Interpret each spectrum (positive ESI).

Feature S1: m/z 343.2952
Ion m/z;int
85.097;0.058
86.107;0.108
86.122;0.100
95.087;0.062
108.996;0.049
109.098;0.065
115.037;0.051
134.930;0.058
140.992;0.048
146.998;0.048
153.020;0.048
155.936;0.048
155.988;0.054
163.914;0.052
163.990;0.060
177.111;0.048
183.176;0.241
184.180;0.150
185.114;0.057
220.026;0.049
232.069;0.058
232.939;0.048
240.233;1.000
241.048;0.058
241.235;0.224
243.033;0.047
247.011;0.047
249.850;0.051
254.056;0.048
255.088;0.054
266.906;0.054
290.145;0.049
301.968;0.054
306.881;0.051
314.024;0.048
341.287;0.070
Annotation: Ion formula C19H39N2O3+; adduct and structure open. Estimated probability 0.99. Elutes at 7.1 min.
Assigned peaks: 240.233: C15H30NO+ loss of C4H9NO2; 183.176: C12H23O+ loss of C7H16N2O2

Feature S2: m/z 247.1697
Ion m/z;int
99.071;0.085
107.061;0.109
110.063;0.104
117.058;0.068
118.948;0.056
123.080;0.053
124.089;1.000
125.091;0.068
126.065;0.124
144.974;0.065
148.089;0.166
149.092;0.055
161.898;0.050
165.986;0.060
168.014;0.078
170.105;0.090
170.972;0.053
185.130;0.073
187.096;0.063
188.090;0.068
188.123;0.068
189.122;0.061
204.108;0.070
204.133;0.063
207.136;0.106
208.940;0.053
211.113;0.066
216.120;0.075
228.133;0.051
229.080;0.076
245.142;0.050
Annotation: Ion formula C16H23O2+; adduct and structure open. Estimated probability 0.96. Elutes at 11.8 min.
Assigned peaks: 148.089: C10H12O+•; 123.080: C8H11O+ loss of C8H12O

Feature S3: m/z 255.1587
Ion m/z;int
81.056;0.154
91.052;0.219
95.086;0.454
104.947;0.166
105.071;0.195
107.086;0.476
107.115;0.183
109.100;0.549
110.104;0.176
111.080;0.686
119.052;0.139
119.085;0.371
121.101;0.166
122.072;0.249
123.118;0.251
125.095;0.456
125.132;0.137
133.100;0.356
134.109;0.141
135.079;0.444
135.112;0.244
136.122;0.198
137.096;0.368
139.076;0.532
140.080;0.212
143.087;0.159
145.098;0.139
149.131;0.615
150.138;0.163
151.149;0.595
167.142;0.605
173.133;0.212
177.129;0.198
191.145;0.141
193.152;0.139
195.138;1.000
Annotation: Ion formula C14H23O4+; adduct and structure open. Estimated probability 1.00. Elutes at 7.0 min.
Assigned peaks: 195.138: C12H19O2+ loss of C2H4O2; 177.129: C12H17O+ loss of C2H6O3; 173.133: C13H17+ loss of CH6O4; 167.142: C11H19O+ loss of C3H4O3; 151.149: C11H19+ loss of C3H4O4; 149.131: C11H17+ loss of C3H6O4; 143.087: C11H11+ loss of C3H12O4; 139.076: C8H11O2+ loss of C6H12O2; 137.096: C9H13O+ loss of C5H10O3; 134.109: C10H14+•; 125.132: C9H17+ loss of C5H6O4; 125.095: C8H13O+ loss of C6H10O3; 123.118: C9H15+ loss of C5H8O4; 122.072: C8H10O+•; 121.101: C9H13+ loss of C5H10O4; 119.085: C9H11+ loss of C5H12O4; 111.080: C7H11O+ loss of C7H12O3; 109.100: C8H13+ loss of C6H10O4; 107.086: C8H11+ loss of C6H12O4; 105.071: C8H9+ loss of C6H14O4; 95.086: C7H11+ loss of C7H12O4

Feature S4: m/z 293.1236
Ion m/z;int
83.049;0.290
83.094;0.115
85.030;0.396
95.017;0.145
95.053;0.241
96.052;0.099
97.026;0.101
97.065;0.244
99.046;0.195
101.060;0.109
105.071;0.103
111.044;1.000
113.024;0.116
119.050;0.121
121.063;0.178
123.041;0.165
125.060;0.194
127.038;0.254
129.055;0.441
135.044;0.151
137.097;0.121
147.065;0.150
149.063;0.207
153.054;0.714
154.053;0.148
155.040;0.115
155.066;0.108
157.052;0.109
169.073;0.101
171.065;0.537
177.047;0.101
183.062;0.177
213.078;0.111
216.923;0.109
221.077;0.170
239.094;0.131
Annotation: Ion formula C12H21O8+; adduct and structure open. Estimated probability 1.00. Elutes at 5.8 min.
Assigned peaks: 171.065: C8H11O4+ loss of C4H10O4; 153.054: C8H9O3+ loss of C4H12O5; 147.065: C6H11O4+ loss of C6H10O4; 137.097: C9H13O+ loss of C3H8O7; 135.044: C8H7O2+ loss of C4H14O6; 129.055: C6H9O3+ loss of C6H12O5; 125.060: C7H9O2+ loss of C5H12O6; 119.050: C8H7O+ loss of C4H14O7; 113.024: C5H5O3+ loss of C7H16O5; 111.044: C6H7O2+ loss of C6H14O6; 105.071: C8H9+ loss of C4H12O8; 101.060: C5H9O2+ loss of C7H12O6; 97.065: C6H9O+ loss of C6H12O7; 83.049: C5H7O+

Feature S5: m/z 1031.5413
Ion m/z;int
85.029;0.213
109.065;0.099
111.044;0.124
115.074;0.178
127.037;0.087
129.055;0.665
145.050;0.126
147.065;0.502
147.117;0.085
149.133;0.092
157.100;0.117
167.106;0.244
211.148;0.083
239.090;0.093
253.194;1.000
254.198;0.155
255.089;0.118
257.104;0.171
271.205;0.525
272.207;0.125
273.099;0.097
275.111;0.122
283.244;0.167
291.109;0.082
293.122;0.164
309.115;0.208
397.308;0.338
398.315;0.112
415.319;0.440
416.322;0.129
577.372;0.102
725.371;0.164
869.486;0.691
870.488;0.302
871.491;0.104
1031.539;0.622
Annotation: Ion formula C51H83O21+; adduct and structure open. Likely class: Steroids and steroid derivatives. Estimated probability 1.00. Elutes at 5.9 min.
Assigned peaks: 1031.539: C51H83O21+ precursor; 869.486: C45H73O16+ loss of C6H10O5; 725.371: C37H57O14+; 577.372: C33H53O8+; 415.319: C27H43O3+; 398.315: C27H42O2+•; 397.308: C27H41O2+; 293.122: C12H21O8+; 291.109: C12H19O8+; 283.244: C21H31+; 275.111: C12H19O7+; 273.099: C12H17O7+; 271.205: C19H27O+; 257.104: C12H17O6+; 253.194: C19H25+; 239.090: C12H15O5+; 211.148: C16H19+; 167.106: C10H15O2+; 157.100: C12H13+; 149.133: C11H17+; 147.117: C11H15+; 147.065: C6H11O4+; 145.050: C6H9O4+; 129.055: C6H9O3+; 115.074: C6H11O2+; 111.044: C6H7O2+; 109.065: C7H9O+; 85.029: C4H5O2+

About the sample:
Organism or sample type: Solanum tuberosum
Mass spectrometer: maXis Impact
Preparation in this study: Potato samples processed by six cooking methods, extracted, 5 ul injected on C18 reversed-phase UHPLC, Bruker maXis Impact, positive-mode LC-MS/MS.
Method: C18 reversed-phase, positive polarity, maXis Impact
Flesh color: White
Material: potato tuber
Strain: Russet Burbank
Treatment: raw (unprocessed)
Project: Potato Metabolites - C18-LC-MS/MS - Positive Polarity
Keywords: Potato metabolites
MassIVE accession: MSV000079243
